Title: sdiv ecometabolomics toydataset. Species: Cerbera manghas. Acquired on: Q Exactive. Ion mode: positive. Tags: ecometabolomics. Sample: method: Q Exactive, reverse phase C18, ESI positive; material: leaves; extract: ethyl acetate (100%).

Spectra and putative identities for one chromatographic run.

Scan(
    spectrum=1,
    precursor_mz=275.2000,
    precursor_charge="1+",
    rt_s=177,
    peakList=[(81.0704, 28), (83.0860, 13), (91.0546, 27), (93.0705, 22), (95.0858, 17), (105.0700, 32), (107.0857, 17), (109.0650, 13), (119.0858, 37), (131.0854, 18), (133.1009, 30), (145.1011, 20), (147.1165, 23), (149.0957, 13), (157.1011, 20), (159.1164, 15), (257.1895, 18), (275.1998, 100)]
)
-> Composition C18H27O2+; not identified further. Class: Fatty Acyls. (p = 1.00).
Annotated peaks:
81.0704: C6H9+
83.0860: C6H11+
91.0546: C7H7+
93.0705: C7H9+
95.0858: C7H11+
105.0700: C8H9+
107.0857: C8H11+
109.0650: C7H9O+
119.0858: C9H11+
131.0854: C10H11+
145.1011: C11H13+
149.0957: C10H13O+
157.1011: C12H13+
159.1164: C12H15+
257.1895: C18H25O+ (loss of H2O)
275.1998: C18H27O2+ precursor

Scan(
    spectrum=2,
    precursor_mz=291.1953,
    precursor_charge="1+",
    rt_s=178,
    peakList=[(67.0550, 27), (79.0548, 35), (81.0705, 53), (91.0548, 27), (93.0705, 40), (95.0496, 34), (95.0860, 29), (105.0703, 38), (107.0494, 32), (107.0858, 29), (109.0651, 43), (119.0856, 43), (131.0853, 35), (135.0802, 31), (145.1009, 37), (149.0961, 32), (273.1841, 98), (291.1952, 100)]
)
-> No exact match. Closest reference: FA 18:2;O3 ([M+H-2H2O]+ 293.2111), shifted by -2.0157 (-H2). That gives C18H27O3+. The formula is firmer than the structure.
Annotated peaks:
67.0550: C5H7+
79.0548: C6H7+
81.0705: C6H9+
91.0548: C7H7+
93.0705: C7H9+
95.0496: C6H7O+
95.0860: C7H11+
105.0703: C8H9+
107.0494: C7H7O+
107.0858: C8H11+
109.0651: C7H9O+
119.0856: C9H11+
131.0853: C10H11+
135.0802: C9H11O+
145.1009: C11H13+
149.0961: C10H13O+
273.1841: C18H25O2+ (loss of H2O)
291.1952: C18H27O3+ precursor

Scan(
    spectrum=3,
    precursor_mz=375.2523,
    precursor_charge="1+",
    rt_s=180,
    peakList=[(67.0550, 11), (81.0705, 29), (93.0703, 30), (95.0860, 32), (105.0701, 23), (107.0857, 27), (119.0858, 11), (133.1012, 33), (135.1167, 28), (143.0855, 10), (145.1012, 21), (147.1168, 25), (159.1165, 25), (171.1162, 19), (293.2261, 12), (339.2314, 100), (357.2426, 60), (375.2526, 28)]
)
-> Formula C23H34O4, ion [M+H]+. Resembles Digitoxigenin (CC12CCC(O)CC1CCC1C2CCC2(C)C(C3=CC(=O)OC3)CCC12O) but not peak for peak; possibly an isomer. Compound class: Steroids and steroid derivatives.
Annotated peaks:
67.0550: C5H7+
81.0705: C6H9+
93.0703: C7H9+
95.0860: C7H11+
105.0701: C8H9+
107.0857: C8H11+
119.0858: C9H11+
143.0855: C11H11+
145.1012: C11H13+
159.1165: C12H15+
293.2261: C22H29+ (loss of CH6O4)
339.2314: C23H31O2+ (loss of 2 H2O)
357.2426: C23H33O3+ (loss of H2O)
375.2526: C23H35O4+ precursor

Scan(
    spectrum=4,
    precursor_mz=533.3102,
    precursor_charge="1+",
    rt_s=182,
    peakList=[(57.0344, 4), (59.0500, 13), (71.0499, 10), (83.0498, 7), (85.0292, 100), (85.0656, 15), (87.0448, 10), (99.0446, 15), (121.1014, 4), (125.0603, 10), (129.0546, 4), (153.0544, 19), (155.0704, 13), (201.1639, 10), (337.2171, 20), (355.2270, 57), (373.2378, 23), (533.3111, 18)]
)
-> C30H45O8+; most likely C30H44O8 as [M+H]+. No structure assigned. (p = 0.91).
Annotated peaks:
57.0344: C3H5O+
59.0500: C3H7O+
71.0499: C4H7O+
83.0498: C5H7O+
85.0292: C4H5O2+
85.0656: C5H9O+
87.0448: C4H7O2+
99.0446: C5H7O2+
125.0603: C7H9O2+
129.0546: C6H9O3+
153.0544: C8H9O3+
155.0704: C8H11O3+
201.1639: C15H21+
337.2171: C23H29O2+
355.2270: C23H31O3+
373.2378: C23H33O4+
533.3111: C30H45O8+ precursor

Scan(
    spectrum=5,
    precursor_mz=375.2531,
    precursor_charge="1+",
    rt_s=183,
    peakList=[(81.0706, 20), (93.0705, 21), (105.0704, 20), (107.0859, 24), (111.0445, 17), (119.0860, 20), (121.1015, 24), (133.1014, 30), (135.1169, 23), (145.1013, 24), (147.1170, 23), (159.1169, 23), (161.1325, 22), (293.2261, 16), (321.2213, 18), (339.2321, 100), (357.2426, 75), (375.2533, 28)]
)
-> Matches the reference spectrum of Digitoxigenin. Formula C23H34O4, ion [M+H]+, structure C1CC(C2=CC(=O)OC2)C2(C)CCC3C(CCC4CC(O)CCC43C)C12O. Belongs to Steroids and steroid derivatives.
Annotated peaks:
81.0706: C6H9+
93.0705: C7H9+
105.0704: C8H9+
107.0859: C8H11+
119.0860: C9H11+
145.1013: C11H13+
159.1169: C12H15+
161.1325: C12H17+
293.2261: C22H29+ (loss of CH6O4)
321.2213: C23H29O+ (loss of 3 H2O)
339.2321: C23H31O2+ (loss of 2 H2O)
357.2426: C23H33O3+ (loss of H2O)
375.2533: C23H35O4+ precursor

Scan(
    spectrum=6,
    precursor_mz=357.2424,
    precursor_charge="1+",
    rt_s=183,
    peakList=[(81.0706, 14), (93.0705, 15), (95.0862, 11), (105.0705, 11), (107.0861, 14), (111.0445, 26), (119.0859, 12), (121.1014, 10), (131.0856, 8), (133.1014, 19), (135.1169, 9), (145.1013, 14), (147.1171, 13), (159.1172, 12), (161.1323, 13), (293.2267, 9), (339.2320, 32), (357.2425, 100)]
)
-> Composition C23H33O3+; not identified further. Class: Steroids and steroid derivatives. May be an in-source fragment. (p = 1.00) May be an in-source fragment of 3.
Annotated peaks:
81.0706: C6H9+
93.0705: C7H9+
95.0862: C7H11+
105.0705: C8H9+
107.0861: C8H11+
111.0445: C6H7O2+
119.0859: C9H11+
131.0856: C10H11+
145.1013: C11H13+
159.1172: C12H15+
161.1323: C12H17+
293.2267: C22H29+ (loss of CH2O2 + H2O)
339.2320: C23H31O2+ (loss of H2O)
357.2425: C23H33O3+ precursor

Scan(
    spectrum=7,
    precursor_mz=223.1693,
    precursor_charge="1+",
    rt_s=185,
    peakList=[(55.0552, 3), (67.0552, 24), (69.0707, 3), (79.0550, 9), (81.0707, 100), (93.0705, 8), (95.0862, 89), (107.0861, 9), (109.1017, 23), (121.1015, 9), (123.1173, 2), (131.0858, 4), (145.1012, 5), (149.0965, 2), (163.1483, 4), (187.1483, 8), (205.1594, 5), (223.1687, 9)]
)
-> Composition C14H23O2+; not identified further. (p = 1.00).
Annotated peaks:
67.0552: C5H7+
79.0550: C6H7+
81.0707: C6H9+
93.0705: C7H9+
95.0862: C7H11+
107.0861: C8H11+
109.1017: C8H13+
145.1012: C11H13+ (loss of C3H10O2)
163.1483: C12H19+ (loss of C2H4O2)
187.1483: C14H19+ (loss of 2 H2O)
205.1594: C14H21O+ (loss of H2O)
223.1687: C14H23O2+ precursor

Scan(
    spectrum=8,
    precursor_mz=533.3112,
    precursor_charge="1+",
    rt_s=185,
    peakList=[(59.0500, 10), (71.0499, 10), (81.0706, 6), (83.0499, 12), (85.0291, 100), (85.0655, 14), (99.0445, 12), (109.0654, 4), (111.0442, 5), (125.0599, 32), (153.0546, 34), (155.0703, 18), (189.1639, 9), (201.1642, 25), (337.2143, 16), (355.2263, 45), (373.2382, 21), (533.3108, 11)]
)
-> C30H45O8+; most likely C30H44O8 as [M+H]+. No structure assigned. (p = 0.90).
Annotated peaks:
59.0500: C3H7O+
71.0499: C4H7O+
81.0706: C6H9+
83.0499: C5H7O+
85.0291: C4H5O2+
85.0655: C5H9O+
99.0445: C5H7O2+
109.0654: C7H9O+
111.0442: C6H7O2+
125.0599: C7H9O2+
153.0546: C8H9O3+
155.0703: C8H11O3+
189.1639: C14H21+
201.1642: C15H21+
355.2263: C23H31O3+
373.2382: C23H33O4+
533.3108: C30H45O8+ precursor

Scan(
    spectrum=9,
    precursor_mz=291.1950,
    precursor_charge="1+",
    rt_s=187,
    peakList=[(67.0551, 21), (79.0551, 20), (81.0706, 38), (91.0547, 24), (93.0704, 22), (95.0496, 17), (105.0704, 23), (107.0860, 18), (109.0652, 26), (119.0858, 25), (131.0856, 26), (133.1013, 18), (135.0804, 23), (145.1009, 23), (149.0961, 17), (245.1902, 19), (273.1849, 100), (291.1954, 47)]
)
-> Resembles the [M+H-2H2O]+ spectrum of FA 18:2;O3 (m/z 293.2111); the precursor differs by -H2. Ion formula C18H27O3+. The link is tentative.
Annotated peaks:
67.0551: C5H7+
79.0551: C6H7+
81.0706: C6H9+
91.0547: C7H7+
93.0704: C7H9+
95.0496: C6H7O+
105.0704: C8H9+
107.0860: C8H11+
109.0652: C7H9O+
119.0858: C9H11+
131.0856: C10H11+
135.0804: C9H11O+
145.1009: C11H13+
149.0961: C10H13O+
245.1902: C17H25O+ (loss of CH2O2)
273.1849: C18H25O2+ (loss of H2O)
291.1954: C18H27O3+ precursor

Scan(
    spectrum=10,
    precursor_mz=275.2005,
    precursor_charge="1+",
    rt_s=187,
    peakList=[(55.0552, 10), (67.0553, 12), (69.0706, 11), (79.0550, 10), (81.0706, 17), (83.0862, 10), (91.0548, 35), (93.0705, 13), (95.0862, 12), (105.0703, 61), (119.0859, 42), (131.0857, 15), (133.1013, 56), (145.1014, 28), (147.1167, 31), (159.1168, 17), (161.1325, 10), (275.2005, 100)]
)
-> Composition C18H27O2+; not identified further. Class: Fatty Acyls. (p = 1.00).
Annotated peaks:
55.0552: C4H7+
67.0553: C5H7+
69.0706: C5H9+
79.0550: C6H7+
81.0706: C6H9+
83.0862: C6H11+
91.0548: C7H7+
93.0705: C7H9+
95.0862: C7H11+
105.0703: C8H9+
119.0859: C9H11+
131.0857: C10H11+
145.1014: C11H13+
159.1168: C12H15+
161.1325: C12H17+
275.2005: C18H27O2+ precursor

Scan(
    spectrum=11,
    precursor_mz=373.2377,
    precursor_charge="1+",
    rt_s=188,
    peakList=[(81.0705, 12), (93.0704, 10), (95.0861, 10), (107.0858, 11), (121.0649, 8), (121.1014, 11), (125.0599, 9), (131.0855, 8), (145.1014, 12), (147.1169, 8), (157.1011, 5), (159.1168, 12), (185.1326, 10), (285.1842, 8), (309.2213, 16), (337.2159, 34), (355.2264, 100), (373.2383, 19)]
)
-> Composition C23H33O4+; not identified further. (p = 1.00).
Annotated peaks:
81.0705: C6H9+
93.0704: C7H9+
95.0861: C7H11+
107.0858: C8H11+
121.0649: C8H9O+
125.0599: C7H9O2+
131.0855: C10H11+
145.1014: C11H13+
157.1011: C12H13+
159.1168: C12H15+
185.1326: C14H17+
285.1842: C19H25O2+ (loss of C4H8O2)
309.2213: C22H29O+ (loss of CH2O2 + H2O)
337.2159: C23H29O2+ (loss of 2 H2O)
355.2264: C23H31O3+ (loss of H2O)
373.2383: C23H33O4+ precursor

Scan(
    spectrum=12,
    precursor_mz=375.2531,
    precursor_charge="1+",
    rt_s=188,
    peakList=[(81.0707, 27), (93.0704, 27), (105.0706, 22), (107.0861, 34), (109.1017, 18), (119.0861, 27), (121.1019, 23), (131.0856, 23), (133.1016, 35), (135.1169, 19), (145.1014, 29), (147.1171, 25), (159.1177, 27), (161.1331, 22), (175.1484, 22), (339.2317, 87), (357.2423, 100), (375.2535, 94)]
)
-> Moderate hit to Digitoxigenin, CC12CCC(O)CC1CCC1C2CCC2(C)C(C3=CC(=O)OC3)CCC12O; C23H34O4 as [M+H]+. The formula is firmer than the structure. Class: Steroids and steroid derivatives.
Annotated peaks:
81.0707: C6H9+
93.0704: C7H9+
105.0706: C8H9+
107.0861: C8H11+
109.1017: C8H13+
119.0861: C9H11+
131.0856: C10H11+
145.1014: C11H13+
159.1177: C12H15+
161.1331: C12H17+
339.2317: C23H31O2+ (loss of 2 H2O)
357.2423: C23H33O3+ (loss of H2O)
375.2535: C23H35O4+ precursor

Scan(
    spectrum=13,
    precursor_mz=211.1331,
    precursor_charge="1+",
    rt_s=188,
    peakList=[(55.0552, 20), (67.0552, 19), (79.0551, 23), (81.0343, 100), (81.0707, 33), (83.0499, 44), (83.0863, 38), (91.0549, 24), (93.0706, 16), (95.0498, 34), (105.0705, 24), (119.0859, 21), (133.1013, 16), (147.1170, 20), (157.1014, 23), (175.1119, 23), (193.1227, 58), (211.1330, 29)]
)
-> Composition C12H19O3+; not identified further. (p = 1.00).
Annotated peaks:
55.0552: C4H7+
67.0552: C5H7+
79.0551: C6H7+
81.0343: C5H5O+
81.0707: C6H9+
83.0499: C5H7O+
83.0863: C6H11+
91.0549: C7H7+
93.0706: C7H9+
95.0498: C6H7O+
105.0705: C8H9+
119.0859: C9H11+ (loss of C3H8O3)
157.1014: C12H13+ (loss of 3 H2O)
175.1119: C12H15O+ (loss of 2 H2O)
193.1227: C12H17O2+ (loss of H2O)
211.1330: C12H19O3+ precursor

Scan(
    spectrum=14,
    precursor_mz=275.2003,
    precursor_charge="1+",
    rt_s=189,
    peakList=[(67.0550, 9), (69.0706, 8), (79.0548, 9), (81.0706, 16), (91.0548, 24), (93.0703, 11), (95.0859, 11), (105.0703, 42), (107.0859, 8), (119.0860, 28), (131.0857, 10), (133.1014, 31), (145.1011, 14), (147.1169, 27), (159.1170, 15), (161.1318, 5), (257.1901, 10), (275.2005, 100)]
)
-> Composition C18H27O2+; not identified further. Class: Fatty Acyls. (p = 1.00).
Annotated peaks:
67.0550: C5H7+
69.0706: C5H9+
79.0548: C6H7+
81.0706: C6H9+
91.0548: C7H7+
93.0703: C7H9+
95.0859: C7H11+
105.0703: C8H9+
107.0859: C8H11+
119.0860: C9H11+
131.0857: C10H11+
145.1011: C11H13+
159.1170: C12H15+
257.1901: C18H25O+ (loss of H2O)
275.2005: C18H27O2+ precursor

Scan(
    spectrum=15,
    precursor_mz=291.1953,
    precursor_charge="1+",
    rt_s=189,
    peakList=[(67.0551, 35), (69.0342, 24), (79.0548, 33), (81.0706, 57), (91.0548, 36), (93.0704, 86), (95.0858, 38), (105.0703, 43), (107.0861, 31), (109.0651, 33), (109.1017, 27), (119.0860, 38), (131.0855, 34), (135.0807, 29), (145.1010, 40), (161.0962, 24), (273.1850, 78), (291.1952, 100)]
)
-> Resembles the [M+H-H2O]+ spectrum of FA 18:3;O2 (m/z 293.2111); the precursor differs by -H2. That gives C18H27O3+. The link is tentative.
Annotated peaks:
67.0551: C5H7+
69.0342: C4H5O+
79.0548: C6H7+
81.0706: C6H9+
91.0548: C7H7+
93.0704: C7H9+
95.0858: C7H11+
105.0703: C8H9+
107.0861: C8H11+
109.0651: C7H9O+
109.1017: C8H13+
119.0860: C9H11+
131.0855: C10H11+
135.0807: C9H11O+
145.1010: C11H13+
161.0962: C11H13O+
273.1850: C18H25O2+ (loss of H2O)
291.1952: C18H27O3+ precursor

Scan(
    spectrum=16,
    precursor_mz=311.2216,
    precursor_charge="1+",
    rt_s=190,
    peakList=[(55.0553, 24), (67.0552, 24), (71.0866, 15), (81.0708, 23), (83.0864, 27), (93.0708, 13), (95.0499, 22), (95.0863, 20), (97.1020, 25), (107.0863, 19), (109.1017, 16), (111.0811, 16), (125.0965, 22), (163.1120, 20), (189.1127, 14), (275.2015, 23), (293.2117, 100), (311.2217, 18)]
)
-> Composition C18H31O4+; not identified further. (p = 1.00).
Annotated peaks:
55.0553: C4H7+
67.0552: C5H7+
71.0866: C5H11+
81.0708: C6H9+
83.0864: C6H11+
93.0708: C7H9+
95.0499: C6H7O+
95.0863: C7H11+
97.1020: C7H13+
107.0863: C8H11+
109.1017: C8H13+
111.0811: C7H11O+
125.0965: C8H13O+
163.1120: C11H15O+
189.1127: C9H17O4+
275.2015: C18H27O2+ (loss of 2 H2O)
293.2117: C18H29O3+ (loss of H2O)
311.2217: C18H31O4+ precursor

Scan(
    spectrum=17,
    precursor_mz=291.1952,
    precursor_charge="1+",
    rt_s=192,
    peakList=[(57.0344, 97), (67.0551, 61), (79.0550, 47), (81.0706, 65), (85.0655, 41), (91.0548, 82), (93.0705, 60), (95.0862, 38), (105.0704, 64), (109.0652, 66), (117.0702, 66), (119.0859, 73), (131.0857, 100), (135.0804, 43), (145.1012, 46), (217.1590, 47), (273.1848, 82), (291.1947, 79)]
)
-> Composition C18H27O3+; not identified further. (p = 1.00).
Annotated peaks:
57.0344: C3H5O+
67.0551: C5H7+
79.0550: C6H7+
81.0706: C6H9+
85.0655: C5H9O+
91.0548: C7H7+
93.0705: C7H9+
95.0862: C7H11+
105.0704: C8H9+
109.0652: C7H9O+
117.0702: C9H9+
119.0859: C9H11+
131.0857: C10H11+
135.0804: C9H11O+
145.1012: C11H13+
217.1590: C15H21O+ (loss of C3H6O2)
273.1848: C18H25O2+ (loss of H2O)
291.1947: C18H27O3+ precursor

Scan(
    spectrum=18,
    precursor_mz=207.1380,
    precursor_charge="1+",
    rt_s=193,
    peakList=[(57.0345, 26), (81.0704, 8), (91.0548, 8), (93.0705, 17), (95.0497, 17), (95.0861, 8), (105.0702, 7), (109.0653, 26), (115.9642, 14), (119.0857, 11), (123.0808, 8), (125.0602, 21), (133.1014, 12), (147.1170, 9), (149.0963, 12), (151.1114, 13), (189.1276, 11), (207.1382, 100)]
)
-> Composition C13H19O2+; not identified further. (p = 1.00).
Annotated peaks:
57.0345: C3H5O+
81.0704: C6H9+
91.0548: C7H7+
93.0705: C7H9+
95.0497: C6H7O+
95.0861: C7H11+
105.0702: C8H9+
109.0653: C7H9O+ (loss of C6H10O)
119.0857: C9H11+ (loss of C4H8O2)
123.0808: C8H11O+ (loss of C5H8O)
125.0602: C7H9O2+ (loss of C6H10)
149.0963: C10H13O+ (loss of C3H6O)
151.1114: C10H15O+ (loss of C3H4O)
189.1276: C13H17O+ (loss of H2O)
207.1382: C13H19O2+ precursor

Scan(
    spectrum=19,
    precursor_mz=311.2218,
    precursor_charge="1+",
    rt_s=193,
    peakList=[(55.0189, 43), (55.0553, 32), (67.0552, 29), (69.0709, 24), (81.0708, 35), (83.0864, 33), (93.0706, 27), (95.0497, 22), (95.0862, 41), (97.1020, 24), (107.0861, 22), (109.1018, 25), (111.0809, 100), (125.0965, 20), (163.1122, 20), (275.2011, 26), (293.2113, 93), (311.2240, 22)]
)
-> Composition C18H31O4+; not identified further. (p = 1.00).
Annotated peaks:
55.0189: C3H3O+
55.0553: C4H7+
67.0552: C5H7+
69.0709: C5H9+
81.0708: C6H9+
83.0864: C6H11+
93.0706: C7H9+
95.0497: C6H7O+
95.0862: C7H11+
97.1020: C7H13+
107.0861: C8H11+
109.1018: C8H13+
111.0809: C7H11O+
125.0965: C8H13O+
163.1122: C11H15O+
275.2011: C18H27O2+ (loss of 2 H2O)
293.2113: C18H29O3+ (loss of H2O)
311.2240: C18H31O4+ precursor

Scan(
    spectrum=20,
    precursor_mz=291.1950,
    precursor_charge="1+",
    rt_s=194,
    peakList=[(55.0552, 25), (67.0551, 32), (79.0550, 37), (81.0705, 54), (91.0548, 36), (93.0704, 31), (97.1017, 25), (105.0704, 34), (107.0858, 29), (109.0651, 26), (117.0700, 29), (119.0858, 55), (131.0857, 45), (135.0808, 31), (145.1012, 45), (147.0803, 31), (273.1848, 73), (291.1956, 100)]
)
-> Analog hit: FA 18:2;O3 | [M+H-2H2O]+ | delta -2.0157 | -H2. Ion formula C18H27O3+. The link is tentative.
Annotated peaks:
55.0552: C4H7+
67.0551: C5H7+
79.0550: C6H7+
81.0705: C6H9+
91.0548: C7H7+
93.0704: C7H9+
97.1017: C7H13+
105.0704: C8H9+
107.0858: C8H11+
109.0651: C7H9O+
117.0700: C9H9+
119.0858: C9H11+
131.0857: C10H11+
135.0808: C9H11O+
145.1012: C11H13+
147.0803: C10H11O+
273.1848: C18H25O2+ (loss of H2O)
291.1956: C18H27O3+ precursor
